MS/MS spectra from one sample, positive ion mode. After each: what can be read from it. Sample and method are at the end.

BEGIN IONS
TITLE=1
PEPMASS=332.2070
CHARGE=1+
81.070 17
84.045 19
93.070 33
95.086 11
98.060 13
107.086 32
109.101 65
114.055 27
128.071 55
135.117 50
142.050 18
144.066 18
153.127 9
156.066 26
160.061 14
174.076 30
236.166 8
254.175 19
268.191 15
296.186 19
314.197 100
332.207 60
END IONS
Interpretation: C16H30NO6+; most likely C16H29NO6 as [M+H]+. No structure assigned. Confidence 0.87. Elutes at 3.6 min.
Annotated peaks: 81.070 C6H9+; 84.045 C4H6NO+; 93.070 C7H9+; 95.086 C7H11+; 98.060 C5H8NO+; 107.086 C8H11+; 109.101 C8H13+; 114.055 C5H8NO2+; 128.071 C6H10NO2+; 135.117 C10H15+; 142.050 C6H8NO3+; 144.066 C6H10NO3+; 153.127 C10H17O+; 156.066 C7H10NO3+; 160.061 C6H10NO4+; 174.076 C7H12NO4+; 236.166 C14H22NO2+ (C2H8O4 lost); 254.175 C14H24NO3+ (C2H6O3 lost); 268.191 C15H26NO3+ (CH2O2 + H2O lost); 296.186 C16H26NO4+ (2 H2O lost); 314.197 C16H28NO5+ (H2O lost); 332.207 precursor

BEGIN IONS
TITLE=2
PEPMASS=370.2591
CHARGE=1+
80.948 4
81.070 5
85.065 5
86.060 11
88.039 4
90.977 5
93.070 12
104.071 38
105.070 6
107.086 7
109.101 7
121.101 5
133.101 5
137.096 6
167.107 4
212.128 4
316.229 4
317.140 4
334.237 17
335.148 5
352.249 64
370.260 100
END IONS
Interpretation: The ion is C20H36NO5+. Confidence 0.99. Elutes at 3.6 min.
Annotated peaks: 81.070 C6H9+; 85.065 C5H9O+; 86.060 C4H8NO+; 88.039 C3H6NO2+; 93.070 C7H9+; 104.071 C4H10NO2+; 105.070 C8H9+; 107.086 C8H11+; 109.101 C8H13+; 121.101 C9H13+; 133.101 C10H13+; 137.096 C9H13O+; 167.107 C10H15O2+; 212.128 C11H18NO3+; 316.229 C20H30NO2+ (3 H2O lost); 334.237 C20H32NO3+ (2 H2O lost); 352.249 C20H34NO4+ (H2O lost); 370.260 precursor

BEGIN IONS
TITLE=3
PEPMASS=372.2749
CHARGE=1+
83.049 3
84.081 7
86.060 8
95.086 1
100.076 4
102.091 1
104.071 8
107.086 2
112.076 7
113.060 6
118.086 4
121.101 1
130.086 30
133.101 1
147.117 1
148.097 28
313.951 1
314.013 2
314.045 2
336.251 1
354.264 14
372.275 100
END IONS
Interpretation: The ion is C20H38NO5+. Confidence 0.99. Elutes at 3.7 min.
Annotated peaks: 83.049 C5H7O+; 84.081 C5H10N+; 86.060 C4H8NO+; 100.076 C5H10NO+; 104.071 C4H10NO2+; 107.086 C8H11+; 112.076 C6H10NO+; 113.060 C6H9O2+; 118.086 C5H12NO2+; 130.086 C6H12NO2+; 148.097 C6H14NO3+; 354.264 C20H36NO4+ (H2O lost); 372.275 precursor

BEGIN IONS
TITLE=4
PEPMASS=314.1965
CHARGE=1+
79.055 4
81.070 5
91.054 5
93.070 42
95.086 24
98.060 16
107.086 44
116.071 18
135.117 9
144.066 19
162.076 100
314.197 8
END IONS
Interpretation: Level 3: related to the [M+H]+ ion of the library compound, CCCCCCCCCC(=O)N=C(CO)C(=O)O, with +C3H4O (+56.0262 Da). Formula C16H27NO5, [M+H]+. The scaffold is a hypothesis. Possibly an in-source product of scan 1. Elutes at 3.7 min.
Annotated peaks: 79.055 C6H7+; 93.070 C7H9+; 107.086 C8H11+; 116.071 C5H10NO2+; 135.117 C10H15+; 144.066 C6H10NO3+; 162.076 C6H12NO4+; 314.197 precursor

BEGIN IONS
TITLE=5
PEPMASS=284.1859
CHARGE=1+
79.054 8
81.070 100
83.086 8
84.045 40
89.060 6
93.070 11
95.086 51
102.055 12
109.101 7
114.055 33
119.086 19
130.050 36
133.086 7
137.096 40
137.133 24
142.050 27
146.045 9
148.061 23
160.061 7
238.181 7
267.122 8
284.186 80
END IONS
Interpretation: The ion is C15H26NO4+. Likely class: Carboxylic acids and derivatives. Confidence 1.00. Elutes at 3.8 min.
Annotated peaks: 79.054 C6H7+; 81.070 C6H9+; 83.086 C6H11+; 84.045 C4H6NO+; 93.070 C7H9+; 95.086 C7H11+; 102.055 C4H8NO2+; 109.101 C8H13+; 114.055 C5H8NO2+; 119.086 C9H11+; 137.096 C9H13O+; 137.133 C10H17+; 142.050 C6H8NO3+; 146.045 C5H8NO4+; 148.061 C5H10NO4+; 160.061 C6H10NO4+; 238.181 C14H24NO2+ (CH2O2 lost); 284.186 precursor

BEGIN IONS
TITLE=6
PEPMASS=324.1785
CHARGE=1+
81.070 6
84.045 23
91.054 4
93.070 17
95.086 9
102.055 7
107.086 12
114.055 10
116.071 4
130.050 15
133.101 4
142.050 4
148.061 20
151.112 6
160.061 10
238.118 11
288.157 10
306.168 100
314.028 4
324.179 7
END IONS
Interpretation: C15H27NNaO5+; most likely C15H27NO5 as [M+Na]+. No structure assigned. Likely class: Carboxylic acids and derivatives. This ion alone may not settle the call. Confidence 0.91. Elutes at 3.8 min.
Annotated peaks: 81.070 C6H9+; 84.045 C4H6NO+; 93.070 C7H9+; 95.086 C7H11+; 102.055 C4H8NO2+; 107.086 C8H11+; 114.055 C5H8NO2+; 142.050 C6H8NO3+; 148.061 C5H10NO4+; 151.112 C10H15O+; 160.061 C6H10NO4+; 306.168 C15H25NNaO4+ (H2O lost); 324.179 precursor

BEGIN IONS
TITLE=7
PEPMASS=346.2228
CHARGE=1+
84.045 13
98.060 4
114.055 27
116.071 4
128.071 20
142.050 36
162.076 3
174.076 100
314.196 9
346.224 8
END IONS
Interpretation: C17H32NO6+; most likely C17H31NO6 as [M+H]+. No structure assigned. Likely class: Carboxylic acids and derivatives. Confidence 0.95. Elutes at 3.8 min.
Annotated peaks: 84.045 C4H6NO+; 114.055 C5H8NO2+; 128.071 C6H10NO2+; 142.050 C6H8NO3+; 174.076 C7H12NO4+; 314.196 C16H28NO5+ (CH4O lost); 346.224 precursor

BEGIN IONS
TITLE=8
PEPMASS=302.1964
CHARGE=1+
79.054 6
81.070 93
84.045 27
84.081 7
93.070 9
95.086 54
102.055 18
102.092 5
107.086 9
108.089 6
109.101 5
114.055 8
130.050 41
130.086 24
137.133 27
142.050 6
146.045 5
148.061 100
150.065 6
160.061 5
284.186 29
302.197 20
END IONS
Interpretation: C15H28NO5+; most likely C15H27NO5 as [M+H]+. No structure assigned. Likely class: Carboxylic acids and derivatives. Confidence 0.97. Elutes at 3.8 min.
Possible structures for C15H27NO5 [M+H]+ (probability): CC(=CCNC(CCC(=O)O)C(=O)O)CCCC(C)(C)O (in silico), p=0.16; not listed, p=0.84
Annotated peaks: 79.054 C6H7+; 81.070 C6H9+; 84.045 C4H6NO+; 84.081 C5H10N+; 93.070 C7H9+; 95.086 C7H11+; 102.055 C4H8NO2+; 102.092 C5H12NO+; 107.086 C8H11+; 109.101 C8H13+; 114.055 C5H8NO2+; 130.086 C6H12NO2+; 137.133 C10H17+; 142.050 C6H8NO3+; 146.045 C5H8NO4+; 148.061 C5H10NO4+; 160.061 C6H10NO4+; 284.186 C15H26NO4+ (H2O lost); 302.197 precursor

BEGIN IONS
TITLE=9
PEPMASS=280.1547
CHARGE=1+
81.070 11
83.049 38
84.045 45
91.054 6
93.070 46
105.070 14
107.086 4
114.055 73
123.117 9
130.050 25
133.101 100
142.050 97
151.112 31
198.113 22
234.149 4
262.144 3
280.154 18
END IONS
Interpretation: The ion is C15H22NO4+. Confidence 1.00. Elutes at 3.9 min.
Annotated peaks: 81.070 C6H9+; 83.049 C5H7O+; 84.045 C4H6NO+; 91.054 C7H7+; 93.070 C7H9+; 105.070 C8H9+; 107.086 C8H11+; 114.055 C5H8NO2+; 123.117 C9H15+; 133.101 C10H13+; 142.050 C6H8NO3+; 151.112 C10H15O+; 198.113 C10H16NO3+ (C5H6O lost); 280.154 precursor

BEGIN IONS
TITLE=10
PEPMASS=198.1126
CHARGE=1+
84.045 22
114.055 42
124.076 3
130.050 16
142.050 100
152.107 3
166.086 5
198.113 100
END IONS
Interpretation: The ion is C10H16NO3+. Likely class: Carboxylic acids and derivatives. May be an in-source fragment. Confidence 1.00. Possibly an in-source product of scan 9. Elutes at 3.9 min.
Annotated peaks: 84.045 C4H6NO+; 114.055 C5H8NO2+ (C5H8O lost); 142.050 C6H8NO3+ (C4H8 lost); 166.086 C9H12NO2+ (CH4O lost); 198.113 precursor

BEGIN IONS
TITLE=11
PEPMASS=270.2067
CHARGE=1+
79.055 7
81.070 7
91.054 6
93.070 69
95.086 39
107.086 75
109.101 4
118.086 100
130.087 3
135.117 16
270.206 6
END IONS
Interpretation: C15H28NO3+; most likely C15H27NO3 as [M+H]+. No structure assigned. Confidence 0.79. Elutes at 3.9 min.
Annotated peaks: 79.055 C6H7+; 81.070 C6H9+; 91.054 C7H7+; 93.070 C7H9+; 95.086 C7H11+; 107.086 C8H11+; 118.086 C5H12NO2+; 135.117 C10H15+; 270.206 precursor

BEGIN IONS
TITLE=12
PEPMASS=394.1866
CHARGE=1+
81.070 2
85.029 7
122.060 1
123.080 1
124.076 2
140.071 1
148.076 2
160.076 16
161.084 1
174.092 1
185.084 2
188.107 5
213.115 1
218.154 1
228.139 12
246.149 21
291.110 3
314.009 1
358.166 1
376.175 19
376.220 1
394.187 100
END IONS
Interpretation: Ion formula probably C20H28NO7+. Confidence 0.81. Elutes at 3.9 min.
Annotated peaks: 81.070 C6H9+; 85.029 C4H5O2+; 122.060 C7H8NO+; 123.080 C8H11O+; 124.076 C7H10NO+; 140.071 C7H10NO2+; 148.076 C9H10NO+; 160.076 C10H10NO+; 174.092 C11H12NO+; 185.084 C12H11NO+•; 188.107 C12H14NO+; 218.154 C14H20NO+; 228.139 C15H18NO+; 246.149 C15H20NO2+; 291.110 C15H17NO5+•; 358.166 C20H24NO5+ (2 H2O lost); 376.175 C20H26NO6+ (H2O lost); 394.187 precursor

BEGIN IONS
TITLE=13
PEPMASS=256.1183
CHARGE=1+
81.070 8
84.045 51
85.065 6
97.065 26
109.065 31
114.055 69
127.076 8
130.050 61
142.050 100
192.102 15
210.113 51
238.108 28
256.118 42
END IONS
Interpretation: C12H18NO5+; most likely C12H17NO5 as [M+H]+. No structure assigned. Likely class: Carboxylic acids and derivatives. Confidence 0.88. Elutes at 3.9 min.
Annotated peaks: 81.070 C6H9+; 84.045 C4H6NO+; 85.065 C5H9O+; 97.065 C6H9O+; 109.065 C7H9O+; 114.055 C5H8NO2+; 127.076 C7H11O2+; 142.050 C6H8NO3+; 192.102 C11H14NO2+ (CH2O2 + H2O lost); 210.113 C11H16NO3+ (CH2O2 lost); 238.108 C12H16NO4+ (H2O lost); 256.118 precursor

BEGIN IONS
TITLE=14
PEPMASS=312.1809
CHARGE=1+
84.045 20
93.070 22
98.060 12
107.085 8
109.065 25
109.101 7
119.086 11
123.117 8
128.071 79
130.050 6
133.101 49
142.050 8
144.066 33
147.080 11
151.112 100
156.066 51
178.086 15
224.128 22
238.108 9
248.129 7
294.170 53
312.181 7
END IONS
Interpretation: The ion is C16H26NO5+. Confidence 1.00. Elutes at 3.9 min.
Annotated peaks: 84.045 C4H6NO+; 93.070 C7H9+; 98.060 C5H8NO+; 107.085 C8H11+; 109.065 C7H9O+; 109.101 C8H13+; 119.086 C9H11+; 123.117 C9H15+; 128.071 C6H10NO2+; 133.101 C10H13+; 142.050 C6H8NO3+; 144.066 C6H10NO3+; 147.080 C10H11O+; 151.112 C10H15O+; 156.066 C7H10NO3+; 178.086 C10H12NO2+; 224.128 C12H18NO3+ (C4H8O2 lost); 238.108 C12H16NO4+ (C4H10O lost); 248.129 C14H18NO3+ (C2H8O2 lost); 294.170 C16H24NO4+ (H2O lost); 312.181 precursor

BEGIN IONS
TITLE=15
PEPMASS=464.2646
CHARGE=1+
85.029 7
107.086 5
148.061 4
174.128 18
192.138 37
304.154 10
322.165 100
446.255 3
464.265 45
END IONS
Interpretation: The ion is C25H38NO7+. Confidence 0.91. Elutes at 4.0 min.
Annotated peaks: 85.029 C4H5O2+; 107.086 C8H11+; 174.128 C12H16N+; 192.138 C12H18NO+; 304.154 C17H22NO4+; 322.165 C17H24NO5+; 464.265 precursor

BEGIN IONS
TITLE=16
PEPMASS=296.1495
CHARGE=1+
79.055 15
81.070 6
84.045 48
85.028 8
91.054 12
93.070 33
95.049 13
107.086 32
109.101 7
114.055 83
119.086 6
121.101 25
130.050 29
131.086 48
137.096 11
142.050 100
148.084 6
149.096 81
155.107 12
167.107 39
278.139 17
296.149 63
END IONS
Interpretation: The ion is C15H22NO5+. Confidence 1.00. Elutes at 4.0 min.
Annotated peaks: 79.055 C6H7+; 81.070 C6H9+; 84.045 C4H6NO+; 85.028 C4H5O2+; 91.054 C7H7+; 93.070 C7H9+; 95.049 C6H7O+; 107.086 C8H11+; 109.101 C8H13+; 114.055 C5H8NO2+; 119.086 C9H11+; 121.101 C9H13+; 131.086 C10H11+; 137.096 C9H13O+; 142.050 C6H8NO3+; 149.096 C10H13O+; 155.107 C9H15O2+; 167.107 C10H15O2+; 278.139 C15H20NO4+ (H2O lost); 296.149 precursor

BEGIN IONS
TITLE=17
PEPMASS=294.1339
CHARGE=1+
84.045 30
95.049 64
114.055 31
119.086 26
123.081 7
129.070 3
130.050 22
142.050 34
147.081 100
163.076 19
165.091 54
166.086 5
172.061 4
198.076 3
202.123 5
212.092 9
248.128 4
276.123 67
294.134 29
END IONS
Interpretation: C15H20NO5+; most likely C15H19NO5 as [M+H]+. No structure assigned. Likely class: Carboxylic acids and derivatives. Confidence 0.75. Elutes at 4.0 min.
Annotated peaks: 84.045 C4H6NO+; 95.049 C6H7O+; 114.055 C5H8NO2+; 119.086 C9H11+; 123.081 C8H11O+; 142.050 C6H8NO3+; 147.081 C10H11O+; 163.076 C10H11O2+; 165.091 C10H13O2+; 166.086 C9H12NO2+; 202.123 C13H16NO+ (C2H4O4 lost); 212.092 C10H14NO4+ (C5H6O lost); 248.128 C14H18NO3+ (CH2O2 lost); 276.123 C15H18NO4+ (H2O lost); 294.134 precursor

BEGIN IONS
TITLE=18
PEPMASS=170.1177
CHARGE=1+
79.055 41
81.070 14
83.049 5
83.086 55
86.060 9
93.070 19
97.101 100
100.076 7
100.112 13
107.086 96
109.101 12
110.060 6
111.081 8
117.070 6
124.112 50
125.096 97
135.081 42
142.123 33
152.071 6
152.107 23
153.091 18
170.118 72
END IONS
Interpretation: The ion is C9H16NO2+. Confidence 1.00. Elutes at 4.0 min.
Annotated peaks: 79.055 C6H7+ (C3H9NO2 lost); 81.070 C6H9+ (C3H7NO2 lost); 83.049 C5H7O+ (C4H9NO lost); 83.086 C6H11+ (C3H5NO2 lost); 86.060 C4H8NO+ (C5H8O lost); 93.070 C7H9+ (C2H7NO2 lost); 97.101 C7H13+ (C2H3NO2 lost); 100.076 C5H10NO+ (C4H6O lost); 100.112 C6H14N+ (C3H2O2 lost); 107.086 C8H11+ (CH5NO2 lost); 109.101 C8H13+ (CH3NO2 lost); 110.060 C6H8NO+ (C3H8O lost); 111.081 C7H11O+ (C2H5NO lost); 117.070 C9H9+ (2 H2O + NH3 lost); 124.112 C8H14N+ (CH2O2 lost); 125.096 C8H13O+ (CH3NO lost); 135.081 C9H11O+ (H2O + NH3 lost); 142.123 C8H16NO+ (CO lost); 152.107 C9H14NO+ (H2O lost); 153.091 C9H13O2+ (NH3 lost); 170.118 precursor

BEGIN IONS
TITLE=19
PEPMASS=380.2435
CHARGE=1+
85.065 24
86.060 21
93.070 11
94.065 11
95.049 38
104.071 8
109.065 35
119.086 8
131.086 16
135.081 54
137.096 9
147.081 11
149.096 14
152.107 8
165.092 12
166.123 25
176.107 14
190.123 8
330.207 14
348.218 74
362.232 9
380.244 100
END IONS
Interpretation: The ion is C21H34NO5+. Confidence 1.00. Elutes at 4.0 min.
Annotated peaks: 85.065 C5H9O+; 86.060 C4H8NO+; 93.070 C7H9+; 94.065 C6H8N+; 95.049 C6H7O+; 104.071 C4H10NO2+; 109.065 C7H9O+; 119.086 C9H11+; 131.086 C10H11+; 135.081 C9H11O+; 137.096 C9H13O+; 147.081 C10H11O+; 149.096 C10H13O+; 152.107 C9H14NO+; 165.092 C10H13O2+; 166.123 C10H16NO+; 176.107 C11H14NO+; 190.123 C12H16NO+; 330.207 C20H28NO3+ (CH6O2 lost); 348.218 C20H30NO4+ (CH4O lost); 362.232 C21H32NO4+ (H2O lost); 380.244 precursor

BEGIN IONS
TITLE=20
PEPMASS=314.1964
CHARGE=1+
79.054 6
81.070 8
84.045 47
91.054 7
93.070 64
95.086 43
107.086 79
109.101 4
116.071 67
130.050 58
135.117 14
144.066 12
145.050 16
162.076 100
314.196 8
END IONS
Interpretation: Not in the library, but it fragments like aminoadipic-acid-C12:0 (CCCCCCCCCCCC(=O)NC(CCCC(=O)O)C(=O)O) offset by -30.0470 = -C2H6. So [M+H]+ of C16H27NO5. Treat the relationship as a lead only. Elutes at 4.1 min.
Annotated peaks: 79.054 C6H7+; 81.070 C6H9+; 84.045 C4H6NO+; 93.070 C7H9+; 95.086 C7H11+; 109.101 C8H13+; 116.071 C5H10NO2+; 144.066 C6H10NO3+; 145.050 C6H9O4+; 162.076 C6H12NO4+; 314.196 precursor

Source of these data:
Mass spectrometer: Q Exactive
This injection: run type: standard; method: Q Exactive; material: 7'-OH-L-NGG
Project: 220420 CCEP2107JA EnvMetabOrbi
